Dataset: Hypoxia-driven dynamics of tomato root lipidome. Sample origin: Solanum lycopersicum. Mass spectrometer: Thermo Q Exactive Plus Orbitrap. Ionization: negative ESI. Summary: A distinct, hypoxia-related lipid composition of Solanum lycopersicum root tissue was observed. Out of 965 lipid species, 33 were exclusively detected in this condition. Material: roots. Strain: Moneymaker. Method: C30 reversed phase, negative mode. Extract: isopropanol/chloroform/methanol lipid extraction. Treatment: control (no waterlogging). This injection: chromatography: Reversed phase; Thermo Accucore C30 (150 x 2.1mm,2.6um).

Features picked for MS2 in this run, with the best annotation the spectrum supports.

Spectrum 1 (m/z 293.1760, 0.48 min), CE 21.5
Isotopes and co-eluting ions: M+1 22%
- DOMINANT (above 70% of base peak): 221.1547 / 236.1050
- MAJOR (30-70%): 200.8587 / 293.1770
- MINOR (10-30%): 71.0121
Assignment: Ion formula C17H25O4-; adduct and structure open.
Assigned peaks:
- 221.1547 C14H21O2- (C3H4O2 lost)
- 236.1050 C13H16O4-•
- 293.1770 C17H25O4- (precursor)

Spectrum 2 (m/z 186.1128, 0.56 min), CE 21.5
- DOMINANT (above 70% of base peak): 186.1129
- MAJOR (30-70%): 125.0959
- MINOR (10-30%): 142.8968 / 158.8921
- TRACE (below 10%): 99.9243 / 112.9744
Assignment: No confident match or formula.

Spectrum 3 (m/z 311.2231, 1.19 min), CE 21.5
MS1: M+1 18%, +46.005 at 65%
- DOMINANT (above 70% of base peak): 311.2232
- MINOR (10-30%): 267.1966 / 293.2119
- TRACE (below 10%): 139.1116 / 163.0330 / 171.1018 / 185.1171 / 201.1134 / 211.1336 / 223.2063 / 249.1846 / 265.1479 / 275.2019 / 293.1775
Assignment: C18H31O4-; most likely C18H32O4 as [M-H]-. No structure assigned.
Assigned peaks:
- 171.1018 C9H15O3-
- 201.1134 C10H17O4-
- 211.1336 C12H19O3-
- 223.2063 C15H27O- (C3H4O3 lost)
- 267.1966 C16H27O3- (C2H4O lost)
- 275.2019 C18H27O2- (2 H2O lost)
- 293.2119 C18H29O3- (H2O lost)
- 311.2232 C18H31O4- (precursor)

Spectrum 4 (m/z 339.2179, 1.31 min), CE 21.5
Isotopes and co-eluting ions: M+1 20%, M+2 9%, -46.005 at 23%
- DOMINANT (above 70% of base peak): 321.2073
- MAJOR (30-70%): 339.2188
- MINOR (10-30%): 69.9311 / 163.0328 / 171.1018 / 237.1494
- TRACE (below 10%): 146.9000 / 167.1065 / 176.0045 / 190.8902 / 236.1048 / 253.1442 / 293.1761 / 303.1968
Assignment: Ion formula C19H31O5-; adduct and structure open.
Assigned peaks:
- 171.1018 C9H15O3-
- 237.1494 C14H21O3-
- 253.1442 C14H21O4- (C5H10O lost)
- 293.1761 C17H25O4- (C2H6O lost)
- 303.1968 C19H27O3- (2 H2O lost)
- 321.2073 C19H29O4- (H2O lost)
- 339.2188 C19H31O5- (precursor)

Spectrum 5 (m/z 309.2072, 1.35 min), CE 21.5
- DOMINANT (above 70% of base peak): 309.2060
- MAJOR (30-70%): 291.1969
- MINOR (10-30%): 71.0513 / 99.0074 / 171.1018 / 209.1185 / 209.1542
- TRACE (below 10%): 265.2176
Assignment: C18H29O4-; most likely C18H30O4 as [M-H]-. No structure assigned.
Assigned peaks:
- 171.1018 C9H15O3-
- 209.1185 C12H17O3-
- 209.1542 C13H21O2-
- 265.2176 C17H29O2- (CO2 lost)
- 291.1969 C18H27O3- (H2O lost)
- 309.2060 C18H29O4- (precursor)

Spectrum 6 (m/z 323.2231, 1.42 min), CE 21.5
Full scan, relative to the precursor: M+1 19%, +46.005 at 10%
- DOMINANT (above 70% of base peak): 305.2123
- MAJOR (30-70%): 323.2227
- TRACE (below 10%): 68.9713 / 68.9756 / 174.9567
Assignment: Ion formula C19H31O4-; adduct and structure open.
Assigned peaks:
- 305.2123 C19H29O3- (H2O lost)
- 323.2227 C19H31O4- (precursor)

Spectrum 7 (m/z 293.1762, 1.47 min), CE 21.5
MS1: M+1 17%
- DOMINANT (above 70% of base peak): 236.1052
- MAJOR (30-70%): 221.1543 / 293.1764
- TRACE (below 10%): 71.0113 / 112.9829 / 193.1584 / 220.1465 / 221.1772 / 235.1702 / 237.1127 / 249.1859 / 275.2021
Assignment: Ion formula C17H25O4-; adduct and structure open.
Assigned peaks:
- 221.1543 C14H21O2- (C3H4O2 lost)
- 236.1052 C13H16O4-•
- 293.1764 C17H25O4- (precursor)

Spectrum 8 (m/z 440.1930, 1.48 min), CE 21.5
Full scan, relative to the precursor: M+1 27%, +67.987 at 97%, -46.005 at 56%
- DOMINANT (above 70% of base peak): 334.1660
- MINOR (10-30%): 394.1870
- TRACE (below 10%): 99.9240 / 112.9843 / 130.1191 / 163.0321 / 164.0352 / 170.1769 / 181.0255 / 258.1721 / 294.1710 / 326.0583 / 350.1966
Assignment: Ion formula C21H30NO9-; adduct and structure open.
Assigned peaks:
- 334.1660 C18H24NO5-
- 394.1870 C20H28NO7- (CH2O2 lost)
